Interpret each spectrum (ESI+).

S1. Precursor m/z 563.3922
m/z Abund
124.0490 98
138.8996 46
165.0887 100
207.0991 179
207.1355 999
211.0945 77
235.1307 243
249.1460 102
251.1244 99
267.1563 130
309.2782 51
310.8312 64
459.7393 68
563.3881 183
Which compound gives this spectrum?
No annotation. Elutes at 8.4 min.

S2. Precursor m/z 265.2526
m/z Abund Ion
55.0547 226 C4H7+
67.0545 217 C5H7+
69.0702 523 C5H9+
81.0700 457 C6H9+
83.0856 466 C6H11+
95.0855 519 C7H11+
97.1012 436 C7H13+
109.1011 335 C8H13+
111.1167 200 C8H15+
121.1011 319 C9H13+
135.1167 330 C10H15+
149.1324 247 C11H17+
247.2420 483 C18H31+
265.2525 999 C18H33O+ precursor
Identity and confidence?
The ion is C18H33O+. Class: Fatty Acyls. Confidence 1.00. Elutes at 8.4 min.

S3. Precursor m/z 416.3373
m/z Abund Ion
57.0704 228 C4H9+
69.0703 385 C5H9+
71.0858 213 C5H11+
83.0858 140 C6H11+
85.1013 112 C6H13+
95.0857 234 C7H11+
97.0648 692 C6H9O+
97.1013 115 C7H13+
109.1010 118 C8H13+
119.0856 252 C9H11+
120.0887 121
125.0598 999 C7H9O2+
143.0704 771 C7H11O3+
239.2374 174 C16H31O+
What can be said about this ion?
C23H46NO5+; most likely C23H42O5 as [M+NH4]+. No structure assigned. Class: Fatty Acyls. Confidence 0.96. Elutes at 8.4 min.

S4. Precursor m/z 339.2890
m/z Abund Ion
55.0547 256 C4H7+
57.0704 238 C4H9+
67.0547 330 C5H7+
69.0702 756 C5H9+
71.0858 215 C5H11+
81.0701 606 C6H9+
83.0857 573 C6H11+
93.0700 204 C7H9+
95.0854 562 C7H11+
97.1011 251 C7H13+
109.1011 331 C8H13+
121.1014 190 C9H13+
135.1170 255 C10H15+
339.2893 999 C21H39O3+ precursor
Best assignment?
C21H39O3+; most likely C21H40O4 as [M+H-H2O]+. No structure assigned. Class: Glycerolipids. Confidence 0.97. Elutes at 8.5 min.

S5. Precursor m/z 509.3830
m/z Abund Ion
55.0548 329 C4H7+
67.0546 341 C5H7+
69.0702 341 C5H9+
81.0700 396 C6H9+
83.0856 492 C6H11+
95.0856 320 C7H11+
97.1012 999 C7H13+
107.0856 312 C8H11+
109.1012 231 C8H13+
121.1010 205 C9H13+
125.0961 932 C8H13O+
189.1120 597 C9H17O4+
227.1277 309 C12H19O4+
509.3843 541 C30H53O6+ precursor
Best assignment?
Best ion formula, uncertain: C30H53O6+. Confidence 0.59. Elutes at 8.5 min.

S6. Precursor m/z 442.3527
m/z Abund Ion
69.0702 414 C5H9+
81.0700 146 C6H9+
83.0856 153 C6H11+
95.0855 202 C7H11+
97.0648 680 C6H9O+
109.1014 153 C8H13+
115.0753 117 C6H11O2+
121.1011 171 C9H13+
125.0597 999 C7H9O2+
135.1162 132 C10H15+
143.0703 597 C7H11O3+
247.2422 197 C18H31+
265.2533 353 C18H33O+
425.3250 97 C25H45O5+
What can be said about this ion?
The ion is C25H48NO5+. Confidence 1.00. Elutes at 8.5 min.

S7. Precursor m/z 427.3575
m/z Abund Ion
69.0702 171 C5H9+
71.0862 119 C5H11+
81.0700 339 C6H9+
83.0858 152 C6H11+
93.0700 176 C7H9+
95.0492 858 C6H7O+
95.0854 221 C7H11+
107.0854 93 C8H11+
109.1013 195 C8H13+
111.0803 572 C7H11O+
147.1181 123
153.0914 197 C9H13O2+
409.3489 92
427.3589 999 C29H47O2+ precursor
What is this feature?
Best ion formula, uncertain: C29H47O2+. Confidence 0.81. Elutes at 8.5 min.

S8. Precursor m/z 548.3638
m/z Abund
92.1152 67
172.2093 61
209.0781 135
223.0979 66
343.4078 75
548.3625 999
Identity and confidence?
Not annotated. Elutes at 8.6 min.

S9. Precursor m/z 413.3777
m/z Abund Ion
69.0701 240 C5H9+
71.0858 181 C5H11+
81.0699 282 C6H9+
83.0856 179 C6H11+
95.0854 371 C7H11+
109.1011 188 C8H13+
133.1010 207 C10H13+
147.1166 194 C11H15+
159.1168 467 C12H15+
161.1319 192 C12H17+
173.1325 197 C13H17+
213.1635 183 C16H21+
395.3677 666 C29H47+
413.3783 999 C29H49O+ precursor
What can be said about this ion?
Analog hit: 7alpha-Hydroxycholesterol | CC(C)CCCC(C)C1CCC2C3C(O)C=C4CC(O)CCC4(C)C3CCC12C | [M+H-H2O]+ | delta +28.0313 | +C2H4. 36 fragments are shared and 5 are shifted. Ion formula C29H49O+. Elutes at 8.6 min.

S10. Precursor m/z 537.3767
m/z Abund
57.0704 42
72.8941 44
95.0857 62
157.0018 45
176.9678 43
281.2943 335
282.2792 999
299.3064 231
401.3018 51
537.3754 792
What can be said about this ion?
Unknown. Elutes at 8.6 min.

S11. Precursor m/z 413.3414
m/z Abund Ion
57.0704 289 C4H9+
69.0701 233 C5H9+
71.0859 297 C5H11+
81.0700 856 C6H9+
95.0855 579 C7H11+
107.0854 242 C8H11+
109.1013 215 C8H13+
121.1009 336 C9H13+
135.1166 999 C10H15+
149.1323 325 C11H17+
163.1482 376 C12H19+
177.1637 262 C13H21+
275.2730 833 C20H35+
395.3681 258
Identity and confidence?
The ion is C28H45O2+. Confidence 0.96. Elutes at 8.7 min.

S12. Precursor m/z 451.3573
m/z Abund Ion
81.0700 277 C6H9+
95.0856 526 C7H11+
109.1011 396 C8H13+
121.1012 282 C9H13+
123.1167 323 C9H15+
133.1013 252 C10H13+
159.1167 262 C12H15+
175.1480 345 C13H19+
187.1481 581 C14H19+
189.1634 221 C14H21+
201.1635 999 C15H21+
203.1794 350 C15H23+
391.3364 462 C29H43+
451.3507 528
Identity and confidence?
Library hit: methyl betulonate; C31H48O3; [M+H-H2O]+; C=C(C)C1CCC2(C(=O)OC)CCC3(C)C(CCC4C5(C)CCC(=O)C(C)(C)C5CCC43C)C12. Elutes at 8.7 min.

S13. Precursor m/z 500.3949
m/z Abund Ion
55.0547 60 C4H7+
81.0701 462 C6H9+
101.0597 218 C5H9O2+
111.0799 72 C7H11O+
129.0545 110 C6H9O3+
149.0955 229 C10H13O+
163.1110 215 C11H15O+
167.1067 598 C10H15O2+
181.1223 87 C11H17O2+
191.1061 299 C12H15O2+
209.1170 999 C12H17O3+
227.1270 206 C12H19O4+
459.3238 374
465.3583 82 C28H49O5+
Annotation?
C28H54NO6+; most likely C28H50O6 as [M+NH4]+. No structure assigned. Confidence 0.91. Elutes at 8.8 min.

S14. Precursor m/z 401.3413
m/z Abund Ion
55.0547 115 C4H7+
57.0701 77 C4H9+
81.0700 78 C6H9+
83.0856 351 C6H11+
97.1010 252 C7H13+
107.0855 69 C8H11+
111.0803 175 C7H11O+
125.0960 313 C8H13O+
175.0964 107
189.1120 107
213.1121 80
227.1285 75
291.2675 999 C20H35O+
401.3395 145 C27H45O2+ precursor
Identity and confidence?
The ion is C27H45O2+. Confidence 1.00. Elutes at 8.8 min.

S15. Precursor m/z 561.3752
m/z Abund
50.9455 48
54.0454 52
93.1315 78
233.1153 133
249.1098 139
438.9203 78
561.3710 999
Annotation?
Not annotated. Elutes at 8.8 min.

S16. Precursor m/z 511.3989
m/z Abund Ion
55.0547 258 C4H7+
57.0703 411 C4H9+
67.0546 232 C5H7+
71.0858 265 C5H11+
81.0701 250 C6H9+
83.0856 398 C6H11+
85.1013 221 C6H13+
95.0854 249 C7H11+
97.1012 999 C7H13+
107.0856 202 C8H11+
125.0961 724 C8H13O+
189.1122 578 C9H17O4+
227.1277 218 C12H19O4+
511.3988 557 C30H55O6+ precursor
Which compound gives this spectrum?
Best ion formula, uncertain: C30H55O6+. Class: Glycerolipids. Confidence 0.81. Elutes at 9.0 min.

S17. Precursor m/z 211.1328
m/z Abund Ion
55.0548 247 C4H7+
81.0702 145 C6H9+
85.0649 899 C5H9O+
99.0440 999 C5H7O2+
101.0597 407 C5H9O2+
105.0699 237 C8H9+
113.0597 519 C6H9O2+
119.0856 139 C9H11+
133.1012 571 C10H13+
147.1166 237 C11H15+
151.1118 181 C10H15O+
157.1014 209 C12H13+
175.1118 338 C12H15O+
193.1223 283 C12H17O2+
Annotation?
The ion is C12H19O3+. Confidence 1.00. Elutes at 9.1 min.

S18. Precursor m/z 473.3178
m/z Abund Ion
57.0703 79 C4H9+
249.0673 281 C13H14O3P+
305.1299 457 C17H22O3P+
361.1926 999 C21H30O3P+
417.2549 291 C25H38O3P+
473.3143 61 C29H46O3P+ precursor
Annotation?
C29H46O3P+; most likely C29H45O3P as [M+H]+. No structure assigned. Class: Benzene and substituted derivatives. Confidence 0.92. Elutes at 9.1 min.
Candidates for C29H45O3P [M+H]+, with the chance of each: CC(C)(C)c1ccc(OP(C)(=O)Oc2ccc(C(C)(C)C)cc2C(C)(C)C)c(C(C)(C)C)c1 25%; bis(2,4-ditert-butylphenyl) methyl phosphite, COP(Oc1ccc(C(C)(C)C)cc1C(C)(C)C)Oc1ccc(C(C)(C)C)cc1C(C)(C)C 14%; Cc1cc(C(C)(C)C)c(OP(O)Oc2ccc(C(C)(C)C)cc2C(C)(C)C)c(C(C)(C)C)c1 11%; none of these 50%

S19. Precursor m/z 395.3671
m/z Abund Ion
57.0704 180 C4H9+
69.0702 184 C5H9+
71.0858 189 C5H11+
81.0700 475 C6H9+
95.0854 270 C7H11+
105.0698 212 C8H9+
107.0854 181 C8H11+
109.1009 180 C8H13+
133.1011 270 C10H13+
145.1012 590 C11H13+
147.1167 272 C11H15+
159.1168 539 C12H15+
173.1324 191 C13H17+
395.3671 999 C29H47+ precursor
Best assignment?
The ion is C29H47+. Class: Steroids and steroid derivatives. Confidence 0.99. Elutes at 9.1 min.

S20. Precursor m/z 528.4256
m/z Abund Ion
79.0549 61 C6H7+
81.0700 518 C6H9+
99.0441 83 C5H7O2+
101.0597 252 C5H9O2+
121.1014 82 C9H13+
129.0542 121 C6H9O3+
149.0962 210 C10H13O+
163.1115 164 C11H15O+
167.1068 675 C10H15O2+
181.1217 119 C11H17O2+
191.1068 280 C12H15O2+
209.1172 999 C12H17O3+
227.1283 167 C12H19O4+
493.3904 81
What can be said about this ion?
The ion is C30H58NO6+. Confidence 0.98. Elutes at 9.2 min.

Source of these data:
Source given for the study: environmental samples
Mass spectrometer: Q Exactive
Study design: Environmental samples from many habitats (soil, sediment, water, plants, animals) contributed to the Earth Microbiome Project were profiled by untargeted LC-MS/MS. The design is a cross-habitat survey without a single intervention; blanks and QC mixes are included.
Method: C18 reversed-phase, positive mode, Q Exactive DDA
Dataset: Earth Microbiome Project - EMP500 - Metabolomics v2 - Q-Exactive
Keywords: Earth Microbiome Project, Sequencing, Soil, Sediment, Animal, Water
